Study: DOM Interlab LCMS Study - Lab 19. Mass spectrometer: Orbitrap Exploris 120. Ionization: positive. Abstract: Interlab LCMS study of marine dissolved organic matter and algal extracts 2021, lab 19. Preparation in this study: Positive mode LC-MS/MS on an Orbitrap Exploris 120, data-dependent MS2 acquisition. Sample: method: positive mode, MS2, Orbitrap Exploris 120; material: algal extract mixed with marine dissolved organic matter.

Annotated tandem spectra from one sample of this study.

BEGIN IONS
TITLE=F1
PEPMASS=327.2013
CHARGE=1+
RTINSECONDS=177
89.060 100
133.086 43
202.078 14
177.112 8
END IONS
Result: Fragment formulas: 133.086 C6H13O3+, 89.060 C4H9O2+. C14H30O8, seen as [M+H]+; assigned to heptaethylene glycol, OCCOCCOCCOCCOCCOCCOCCO.
Candidates for C14H30O8 [M+H]+, with the chance of each: heptaethylene glycol, OCCOCCOCCOCCOCCOCCOCCO (97%); other (3%)

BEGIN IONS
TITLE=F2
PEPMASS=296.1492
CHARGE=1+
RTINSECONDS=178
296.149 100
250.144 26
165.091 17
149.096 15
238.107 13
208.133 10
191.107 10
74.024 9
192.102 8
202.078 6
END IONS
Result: Main product ions: 250.144 C14H20NO3+, 165.091 C10H13O2+, 149.096 C10H13O+. Ion C15H22NO5+, likely [M+H]+ of C15H21NO5; structure open.

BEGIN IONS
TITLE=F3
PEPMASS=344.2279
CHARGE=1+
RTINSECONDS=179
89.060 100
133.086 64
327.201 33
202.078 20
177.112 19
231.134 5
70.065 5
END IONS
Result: Peaks explained: 327.201 C14H31O8+, 133.086 C6H13O3+, 89.060 C4H9O2+. C14H30O8, seen as [M+NH4]+; assigned to heptaethylene glycol, OCCOCCOCCOCCOCCOCCOCCO.
Candidates for C14H30O8 [M+NH4]+, with the chance of each: heptaethylene glycol, OCCOCCOCCOCCOCCOCCOCCO (93%); other (7%)

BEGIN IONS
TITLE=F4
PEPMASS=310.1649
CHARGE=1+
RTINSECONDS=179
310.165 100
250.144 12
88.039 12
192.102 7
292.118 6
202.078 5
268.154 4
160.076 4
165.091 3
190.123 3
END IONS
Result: Ion formula C16H24NO5+; adduct and structure open.

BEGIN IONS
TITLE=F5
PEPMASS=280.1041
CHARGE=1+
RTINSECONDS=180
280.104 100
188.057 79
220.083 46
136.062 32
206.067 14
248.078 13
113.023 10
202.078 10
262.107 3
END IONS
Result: Ion C11H14N5O4+, likely [M+H]+ of C11H13N5O4; structure open.
Candidates for C11H13N5O4 [M+H]+, with the chance of each: COC(=O)CC(Nc1ncnc2nc[nH]c12)C(=O)OC (in silico) (17%); other (83%)

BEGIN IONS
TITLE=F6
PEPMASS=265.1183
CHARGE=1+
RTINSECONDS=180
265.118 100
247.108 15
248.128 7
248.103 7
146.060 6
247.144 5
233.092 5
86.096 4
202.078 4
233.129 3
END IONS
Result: Fragments: 247.108 C13H15N2O3+, 233.092 C12H13N2O3+, 146.060 C9H8NO+. Ion formula C13H17N2O4+; adduct and structure open.

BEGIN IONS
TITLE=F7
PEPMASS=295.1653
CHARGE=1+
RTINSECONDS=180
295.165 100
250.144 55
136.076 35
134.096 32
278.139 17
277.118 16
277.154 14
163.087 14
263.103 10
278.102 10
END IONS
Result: Fragments: 250.144 C14H20NO3+, 136.076 C8H10NO+. Ion C15H23N2O4+, likely [M+H]+ of C15H22N2O4; structure open.

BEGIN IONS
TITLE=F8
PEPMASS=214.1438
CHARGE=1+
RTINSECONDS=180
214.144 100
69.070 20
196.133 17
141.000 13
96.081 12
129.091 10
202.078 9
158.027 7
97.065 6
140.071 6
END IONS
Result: Ion formula C11H20NO3+; adduct and structure open.

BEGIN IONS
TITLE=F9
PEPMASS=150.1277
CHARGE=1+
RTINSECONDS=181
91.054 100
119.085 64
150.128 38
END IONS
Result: Fragment formulas: 119.085 C9H11+, 91.054 C7H7+. Ion formula C10H16N+; adduct and structure open.

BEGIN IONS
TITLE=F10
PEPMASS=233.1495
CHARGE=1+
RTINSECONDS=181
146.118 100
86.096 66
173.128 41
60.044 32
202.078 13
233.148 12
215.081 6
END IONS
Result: Ion formula C10H21N2O4+; adduct and structure open. Class: Carboxylic acids and derivatives.

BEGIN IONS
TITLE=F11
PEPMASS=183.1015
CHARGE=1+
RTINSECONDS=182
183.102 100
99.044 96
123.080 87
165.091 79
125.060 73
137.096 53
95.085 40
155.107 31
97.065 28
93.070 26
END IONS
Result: Ion formula C10H15O3+; adduct and structure open.

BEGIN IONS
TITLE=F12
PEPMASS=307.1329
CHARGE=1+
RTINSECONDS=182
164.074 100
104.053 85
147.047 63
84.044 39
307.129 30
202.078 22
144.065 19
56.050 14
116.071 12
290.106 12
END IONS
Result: Fragment formulas: 164.074 C6H14NO2S+, 104.053 C4H10NS+. Ion C12H23N2O5S+, likely [M+H]+ of C12H22N2O5S; structure open. Class: Carboxylic acids and derivatives.
Candidates for C12H22N2O5S [M+H]+, with the chance of each: COC(=O)C(N)CCC(=O)NC(CCSC)C(=O)OC (in silico) (21%); other (79%)

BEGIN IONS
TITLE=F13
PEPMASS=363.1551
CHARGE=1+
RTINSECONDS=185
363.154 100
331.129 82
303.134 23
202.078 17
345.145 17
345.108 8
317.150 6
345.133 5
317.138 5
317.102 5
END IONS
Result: Assigned ions: 345.145 C18H21N2O5+, 331.129 C17H19N2O5+, 317.150 C17H21N2O4+, 317.102 C17H17O6+, 303.134 C16H19N2O4+. Ion C18H23N2O6+, likely [M+H]+ of C18H22N2O6; structure open.

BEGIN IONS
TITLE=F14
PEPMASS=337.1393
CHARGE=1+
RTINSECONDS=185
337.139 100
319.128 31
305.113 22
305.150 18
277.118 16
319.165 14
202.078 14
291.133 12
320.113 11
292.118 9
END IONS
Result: Ion formula C16H21N2O6+; adduct and structure open.

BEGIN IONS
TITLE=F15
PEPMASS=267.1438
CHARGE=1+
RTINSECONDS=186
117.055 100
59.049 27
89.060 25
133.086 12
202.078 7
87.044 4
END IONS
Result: Ion C11H23O7+, likely [M+H]+ of C11H22O7; structure open.
Candidates for C11H22O7 [M+H]+, with the chance of each: COC(=O)COCCOCCOCCOCCO (26%); other (74%)

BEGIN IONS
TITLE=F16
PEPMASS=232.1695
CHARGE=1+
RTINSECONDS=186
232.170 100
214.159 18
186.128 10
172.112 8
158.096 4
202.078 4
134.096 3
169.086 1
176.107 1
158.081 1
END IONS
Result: Ion C15H22NO+, likely [M+H]+ of C15H21NO; structure open.

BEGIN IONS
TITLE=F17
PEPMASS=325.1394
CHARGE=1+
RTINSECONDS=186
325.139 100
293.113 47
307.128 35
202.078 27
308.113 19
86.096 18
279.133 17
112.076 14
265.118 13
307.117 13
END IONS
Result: Fragment formulas: 308.113 C15H18NO6+, 307.128 C15H19N2O5+, 293.113 C14H17N2O5+, 86.096 C5H12N+. Ion formula C15H21N2O6+; adduct and structure open.

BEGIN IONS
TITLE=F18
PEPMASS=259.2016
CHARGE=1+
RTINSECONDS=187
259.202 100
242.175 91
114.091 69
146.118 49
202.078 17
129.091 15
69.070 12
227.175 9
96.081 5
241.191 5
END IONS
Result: Ion C13H27N2O3+, likely [M+H]+ of C13H26N2O3; structure open.
Candidates for C13H26N2O3 [M+H]+, with the chance of each: methyl 6-(6-aminohexanoylamino)hexanoate, COC(=O)CCCCCNC(=O)CCCCCN (in silico) (21%); other (79%)

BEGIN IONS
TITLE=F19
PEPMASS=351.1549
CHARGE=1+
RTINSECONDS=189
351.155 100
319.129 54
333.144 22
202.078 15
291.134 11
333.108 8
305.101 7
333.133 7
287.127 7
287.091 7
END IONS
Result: Ion formula C17H23N2O6+; adduct and structure open.

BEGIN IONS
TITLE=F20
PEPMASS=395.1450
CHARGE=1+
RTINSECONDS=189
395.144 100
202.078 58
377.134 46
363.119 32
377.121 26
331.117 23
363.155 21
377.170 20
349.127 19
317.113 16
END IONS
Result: Ion formula C18H23N2O8+; adduct and structure open.
